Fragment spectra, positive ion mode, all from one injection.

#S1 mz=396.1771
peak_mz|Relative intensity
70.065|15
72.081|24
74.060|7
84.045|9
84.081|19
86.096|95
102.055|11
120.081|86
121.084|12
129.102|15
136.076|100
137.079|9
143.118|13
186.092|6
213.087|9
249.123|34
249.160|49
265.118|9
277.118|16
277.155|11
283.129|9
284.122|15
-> C18H26N3O7+; most likely C18H25N3O7 as [M+H]+. No structure assigned. Estimated probability 0.95. tR 75 s.
Candidates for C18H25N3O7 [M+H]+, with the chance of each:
- Val-Asp-Tyr, CC(C)C(N)C(=O)NC(CC(=O)O)C(=O)NC(Cc1ccc(O)cc1)C(=O)O, p=49%
- none of these, p=51%

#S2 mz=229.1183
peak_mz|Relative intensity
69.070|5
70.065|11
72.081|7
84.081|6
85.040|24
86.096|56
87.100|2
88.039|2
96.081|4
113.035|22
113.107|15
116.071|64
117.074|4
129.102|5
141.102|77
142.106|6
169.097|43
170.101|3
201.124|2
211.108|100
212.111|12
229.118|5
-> C10H17N2O4+; most likely C10H16N2O4 as [M+H]+. No structure assigned. Estimated probability 0.97. tR 76 s.
Candidates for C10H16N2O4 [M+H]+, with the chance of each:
- CC(C)CC1NC(=O)C(CC(=O)O)NC1=O, p=17%
- 2-(5-butan-2-yl-3,6-dioxopiperazin-2-yl)acetic acid, CCC(C)C1NC(=O)C(CC(=O)O)NC1=O (in silico), p=4%
- none of these, p=79%

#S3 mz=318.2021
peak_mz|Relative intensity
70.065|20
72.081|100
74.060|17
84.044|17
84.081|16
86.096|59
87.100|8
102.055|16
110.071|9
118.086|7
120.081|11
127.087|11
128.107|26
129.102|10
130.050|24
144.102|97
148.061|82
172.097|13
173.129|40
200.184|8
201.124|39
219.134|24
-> C14H28N3O5+; most likely C14H27N3O5 as [M+H]+. No structure assigned. Estimated probability 0.98. tR 77 s.

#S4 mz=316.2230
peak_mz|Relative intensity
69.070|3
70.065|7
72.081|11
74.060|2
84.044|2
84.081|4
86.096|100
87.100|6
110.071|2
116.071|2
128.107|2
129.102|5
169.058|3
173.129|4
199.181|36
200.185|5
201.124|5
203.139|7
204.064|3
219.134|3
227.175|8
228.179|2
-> C15H30N3O4+; most likely C15H29N3O4 as [M+H]+. No structure assigned. Estimated probability 1.00. tR 78 s.

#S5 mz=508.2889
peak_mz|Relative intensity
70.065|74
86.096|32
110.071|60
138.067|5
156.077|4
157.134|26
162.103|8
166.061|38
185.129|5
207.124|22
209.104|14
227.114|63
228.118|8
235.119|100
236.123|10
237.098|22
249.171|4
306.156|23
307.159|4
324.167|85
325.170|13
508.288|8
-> C23H38N7O6+; most likely C23H37N7O6 as [M+H]+. No structure assigned. Class: Polypeptides. Estimated probability 0.94. tR 80 s.
Candidates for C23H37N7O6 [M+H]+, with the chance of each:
- CC(C)CC(NC(=O)C(C)N)C(=O)N1CCCC1C(=O)NC(Cc1c[nH]cn1)C(=O)NC(C)C(=O)O, p=28%
- CCC(C)C(NC(=O)C(C)N)C(=O)N1CCCC1C(=O)NC(Cc1cnc[nH]1)C(=O)NC(C)C(=O)O (in silico), p=8%
- none of these, p=64%

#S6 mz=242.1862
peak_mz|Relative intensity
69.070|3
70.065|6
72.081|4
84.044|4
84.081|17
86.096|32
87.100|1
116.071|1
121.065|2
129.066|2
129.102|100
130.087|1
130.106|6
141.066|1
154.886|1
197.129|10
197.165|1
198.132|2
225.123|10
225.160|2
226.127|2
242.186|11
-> Composition C12H24N3O2+; not identified further. Class: Carboxylic acids and derivatives. Estimated probability 0.98. tR 82 s.
Candidates, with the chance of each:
- isoleucyl-lysine, CCC(C)C(N)C(=O)NC(CCCCN)C(=O)O as [M+H-H2O]+, p=9%
- 3-(4-aminobutyl)-6-(2-methylpropyl)piperazine-2,5-dione, CC(C)CC1NC(=O)C(CCCCN)NC1=O as [M+H]+, p=8%
- none of these, p=83%

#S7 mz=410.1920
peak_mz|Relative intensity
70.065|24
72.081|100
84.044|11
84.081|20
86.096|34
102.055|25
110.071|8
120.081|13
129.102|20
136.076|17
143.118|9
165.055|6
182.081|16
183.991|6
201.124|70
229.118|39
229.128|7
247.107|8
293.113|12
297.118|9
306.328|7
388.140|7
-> C19H28N3O7+; most likely C19H27N3O7 as [M+H]+. No structure assigned. Estimated probability 0.95. tR 90 s.
Candidates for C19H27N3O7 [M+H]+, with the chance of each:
- Val-Glu-Tyr, CC(C)C(N)C(=O)NC(CCC(=O)O)C(=O)NC(Cc1ccc(O)cc1)C(=O)O, p=48%
- Glu-Val-Tyr, CC(C)C(NC(=O)C(N)CCC(=O)O)C(=O)NC(Cc1ccc(O)cc1)C(=O)O, p=8%
- none of these, p=44%

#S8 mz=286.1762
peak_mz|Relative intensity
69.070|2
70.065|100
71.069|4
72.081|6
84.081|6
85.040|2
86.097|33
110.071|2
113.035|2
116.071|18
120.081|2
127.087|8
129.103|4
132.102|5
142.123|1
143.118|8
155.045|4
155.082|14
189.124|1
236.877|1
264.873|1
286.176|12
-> C13H24N3O4+; most likely C13H23N3O4 as [M+H]+. No structure assigned. Estimated probability 0.97. tR 90 s.
Candidates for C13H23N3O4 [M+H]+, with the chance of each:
- Gly-Pro-Ile, CCC(C)C(NC(=O)C1CCCN1C(=O)CN)C(=O)O, p=15%
- Gly-Pro-Leu, CC(C)CC(NC(=O)C1CCCN1C(=O)CN)C(=O)O, p=10%
- none of these, p=75%

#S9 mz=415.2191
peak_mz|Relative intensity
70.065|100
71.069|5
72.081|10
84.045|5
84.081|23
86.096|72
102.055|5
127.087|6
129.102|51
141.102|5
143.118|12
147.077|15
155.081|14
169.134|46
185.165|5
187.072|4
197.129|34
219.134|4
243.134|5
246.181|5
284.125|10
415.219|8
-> C18H31N4O7+; most likely C18H30N4O7 as [M+H]+. No structure assigned. Estimated probability 0.95. tR 91 s.

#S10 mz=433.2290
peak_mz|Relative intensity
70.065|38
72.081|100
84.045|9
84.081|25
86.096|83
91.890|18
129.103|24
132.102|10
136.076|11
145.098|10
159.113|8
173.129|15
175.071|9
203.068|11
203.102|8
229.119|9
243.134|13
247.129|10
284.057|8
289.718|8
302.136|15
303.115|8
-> C18H33N4O8+; most likely C18H32N4O8 as [M+H]+. No structure assigned. Estimated probability 0.94. tR 92 s.

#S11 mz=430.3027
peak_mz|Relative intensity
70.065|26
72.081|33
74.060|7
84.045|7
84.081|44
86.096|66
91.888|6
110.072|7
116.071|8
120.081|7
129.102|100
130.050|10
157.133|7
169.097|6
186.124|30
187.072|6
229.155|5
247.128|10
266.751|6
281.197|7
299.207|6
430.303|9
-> C20H40N5O5+; most likely C20H39N5O5 as [M+H]+. No structure assigned. Estimated probability 0.97. tR 93 s.

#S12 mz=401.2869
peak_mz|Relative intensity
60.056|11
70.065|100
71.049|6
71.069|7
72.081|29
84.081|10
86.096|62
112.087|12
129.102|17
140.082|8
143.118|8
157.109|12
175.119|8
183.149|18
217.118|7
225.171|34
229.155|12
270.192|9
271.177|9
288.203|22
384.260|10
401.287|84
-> C18H37N6O4+; most likely C18H36N6O4 as [M+H]+. No structure assigned. Class: Polypeptides. Estimated probability 0.98. tR 95 s.
Candidates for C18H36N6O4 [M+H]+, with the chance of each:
- Arg-Ile-Ile, CCC(C)C(NC(=O)C(NC(=O)C(N)CCCN=C(N)N)C(C)CC)C(=O)O, p=8%
- Arg-Ile-Leu, CCC(C)C(NC(=O)C(N)CCCN=C(N)N)C(=O)NC(CC(C)C)C(=O)O, p=4%
- Arg-Leu-Ile, CCC(C)C(NC(=O)C(CC(C)C)NC(=O)C(N)CCCN=C(N)N)C(=O)O, p=4%
- none of these, p=84%

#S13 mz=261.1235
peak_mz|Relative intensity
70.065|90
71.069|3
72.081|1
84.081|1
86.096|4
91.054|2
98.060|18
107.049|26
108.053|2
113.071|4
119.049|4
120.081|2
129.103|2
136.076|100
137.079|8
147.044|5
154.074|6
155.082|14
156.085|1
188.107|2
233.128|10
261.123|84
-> [M+H]+, C14H16N2O3, c1cc(CC2N=C(O)C3CCCN3C2=O)ccc1O, cyclo(tyrosyl-prolyl) [level 2]. tR 98 s.

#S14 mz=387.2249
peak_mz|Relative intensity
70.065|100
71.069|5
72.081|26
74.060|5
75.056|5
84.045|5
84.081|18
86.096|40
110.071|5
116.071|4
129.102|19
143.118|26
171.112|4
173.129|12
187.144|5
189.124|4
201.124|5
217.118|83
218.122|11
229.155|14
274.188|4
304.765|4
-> C17H31N4O6+; most likely C17H30N4O6 as [M+H]+. No structure assigned. Estimated probability 0.98. tR 99 s.
Candidates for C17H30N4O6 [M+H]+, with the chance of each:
- CCC(C)C(NC(=O)CN)C(=O)N1CCCC1C(=O)NC(C(=O)O)C(C)O (in silico), p=7%
- CC(C)CC(NC(=O)CN)C(=O)N1CCCC1C(=O)NC(C(=O)O)C(C)O (in silico), p=3%
- none of these, p=90%

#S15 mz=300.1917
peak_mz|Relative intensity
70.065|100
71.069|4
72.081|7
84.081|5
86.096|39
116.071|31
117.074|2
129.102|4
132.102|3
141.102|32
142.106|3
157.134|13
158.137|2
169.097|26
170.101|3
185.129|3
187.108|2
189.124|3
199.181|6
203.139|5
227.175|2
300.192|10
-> C14H26N3O4+; most likely C14H25N3O4 as [M+H]+. No structure assigned. Estimated probability 0.98. tR 102 s.
Candidates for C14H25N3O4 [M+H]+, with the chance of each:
- Ala-Ile-Pro, CCC(C)C(NC(=O)C(C)N)C(=O)N1CCCC1C(=O)O, p=21%
- Ala-Leu-Pro, CC(C)CC(NC(=O)C(C)N)C(=O)N1CCCC1C(=O)O, p=7%
- none of these, p=72%

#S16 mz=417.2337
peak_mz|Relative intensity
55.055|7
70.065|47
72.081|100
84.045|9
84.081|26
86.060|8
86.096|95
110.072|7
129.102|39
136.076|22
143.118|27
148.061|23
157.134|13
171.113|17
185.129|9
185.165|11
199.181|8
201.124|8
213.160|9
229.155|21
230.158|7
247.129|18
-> C18H33N4O7+; most likely C18H32N4O7 as [M+H]+. No structure assigned. Estimated probability 0.95. tR 103 s.

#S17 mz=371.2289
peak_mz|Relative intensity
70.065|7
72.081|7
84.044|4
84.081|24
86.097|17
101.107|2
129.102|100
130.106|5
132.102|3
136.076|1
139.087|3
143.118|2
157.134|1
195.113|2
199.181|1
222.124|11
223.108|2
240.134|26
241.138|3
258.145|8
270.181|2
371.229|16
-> Composition C17H31N4O5+; not identified further. Estimated probability 1.00. tR 103 s.
Candidates, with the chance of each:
- Glu-Lys-Leu, CC(C)CC(NC(=O)C(CCCCN)NC(=O)C(N)CCC(=O)O)C(=O)O as [M+H-H2O]+, p=6%
- CC(C)CC(NC(=O)C(CCCCN)NC(=O)C1CCC(=O)N1)C(=O)O as [M+H]+ (in silico), p=4%
- Glu-Lys-Ile, CCC(C)C(NC(=O)C(CCCCN)NC(=O)C(N)CCC(=O)O)C(=O)O as [M+H-H2O]+, p=4%
- none of these, p=86%

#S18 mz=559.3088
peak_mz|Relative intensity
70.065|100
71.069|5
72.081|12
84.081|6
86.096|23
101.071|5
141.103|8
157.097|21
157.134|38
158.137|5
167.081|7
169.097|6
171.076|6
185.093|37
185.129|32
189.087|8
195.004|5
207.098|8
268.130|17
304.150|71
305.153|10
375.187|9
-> C24H43N6O9+; most likely C24H42N6O9 as [M+H]+. No structure assigned. Class: Polypeptides. Estimated probability 0.97. tR 105 s.

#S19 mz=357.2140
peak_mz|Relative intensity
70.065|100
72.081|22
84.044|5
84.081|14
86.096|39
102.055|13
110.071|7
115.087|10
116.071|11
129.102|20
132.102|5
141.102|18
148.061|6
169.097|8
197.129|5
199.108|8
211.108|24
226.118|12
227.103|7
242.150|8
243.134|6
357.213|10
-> C16H29N4O5+; most likely C16H28N4O5 as [M+H]+. No structure assigned. Estimated probability 0.94. tR 107 s.
Candidates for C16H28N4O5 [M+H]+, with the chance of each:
- CCC(C)C(NC(=O)CNC(=O)C(C)NC(=O)C1CCCN1)C(=O)O (in silico), p=6%
- Pro-Gln-Ile, CCC(C)C(NC(=O)C(CCC(N)=O)NC(=O)C1CCCN1)C(=O)O, p=5%
- none of these, p=89%

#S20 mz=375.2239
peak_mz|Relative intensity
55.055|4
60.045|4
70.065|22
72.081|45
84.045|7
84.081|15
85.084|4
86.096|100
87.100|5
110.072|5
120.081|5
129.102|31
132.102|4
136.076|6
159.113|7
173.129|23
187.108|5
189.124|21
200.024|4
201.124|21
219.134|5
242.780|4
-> C16H31N4O6+; most likely C16H30N4O6 as [M+H]+. No structure assigned. Estimated probability 0.97. tR 108 s.

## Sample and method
Source: Enterococcus faecium
MS platform: Q Exactive
Preparation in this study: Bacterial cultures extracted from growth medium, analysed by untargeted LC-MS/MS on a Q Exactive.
Material: bacterial culture
Treatment: no bile acids (control)
Strain: G000174395 | Enterococcus faecium TX1330
Time: 72 h
Title: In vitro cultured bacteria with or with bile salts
